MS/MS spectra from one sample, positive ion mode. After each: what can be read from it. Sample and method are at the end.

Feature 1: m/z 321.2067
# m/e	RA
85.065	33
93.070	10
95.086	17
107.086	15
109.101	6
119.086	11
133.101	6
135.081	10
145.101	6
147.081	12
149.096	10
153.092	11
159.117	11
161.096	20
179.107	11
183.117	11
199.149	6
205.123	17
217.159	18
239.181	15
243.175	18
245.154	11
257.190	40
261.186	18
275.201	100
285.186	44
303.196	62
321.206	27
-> Composition C19H29O4+; not identified further. Confidence 0.98. Elutes at 70 s. Energy setting: 30.
Assigned peaks: 85.065 = C5H9O+ | 93.070 = C7H9+ | 95.086 = C7H11+ | 107.086 = C8H11+ | 109.101 = C8H13+ | 119.086 = C9H11+ | 133.101 = C10H13+ | 135.081 = C9H11O+ | 145.101 = C11H13+ | 147.081 = C10H11O+ | 149.096 = C10H13O+ | 153.092 = C9H13O2+ | 159.117 = C12H15+ | 161.096 = C11H13O+ | 179.107 = C11H15O2+ | 199.149 = C15H19+ | 205.123 = C13H17O2+ | 217.159 = C15H21O+ | 239.181 = C18H23+ | 243.175 = C17H23O+ | 245.154 = C16H21O2+ | 257.190 = C18H25O+ | 261.186 = C17H25O2+ | 275.201 = C18H27O2+ | 285.186 = C19H25O2+ | 303.196 = C19H27O3+ | 321.206 = C19H29O4+ precursor

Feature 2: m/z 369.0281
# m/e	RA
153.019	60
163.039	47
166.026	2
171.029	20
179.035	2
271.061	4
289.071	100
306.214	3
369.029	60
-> C15H13O9S+; most likely C15H12O9S as [M+H]+. No structure assigned. Confidence 0.99. Elutes at 70 s. Energy setting: 30.
Ranked candidates for C15H12O9S [M+H]+: O=C(C=Cc1ccc(O)c(OS(=O)(=O)O)c1)c1c(O)cc(O)cc1O, p=0.28 | none of these, p=0.72
Assigned peaks: 153.019 = C7H5O4+ | 163.039 = C9H7O3+ | 171.029 = C7H7O5+ | 271.061 = C15H11O5+ | 289.071 = C15H13O6+ | 369.029 = C15H13O9S+ precursor

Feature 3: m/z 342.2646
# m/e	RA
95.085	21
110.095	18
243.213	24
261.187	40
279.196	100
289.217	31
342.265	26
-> Composition C19H36NO4+; not identified further. Confidence 0.97. Elutes at 70 s. Energy setting: 30.
Assigned peaks: 95.085 = C7H11+ | 279.196 = C17H27O3+ | 289.217 = C19H29O2+ | 342.265 = C19H36NO4+ precursor

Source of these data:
Organism: Homo sapiens
Instrument: Thermo Q Exactive Plus Orbitrap
Method: HILIC, positive mode
Material: jejunum lumen supernatant
Time: time point 6
Sample metadata: factor: Time point 6
Dataset: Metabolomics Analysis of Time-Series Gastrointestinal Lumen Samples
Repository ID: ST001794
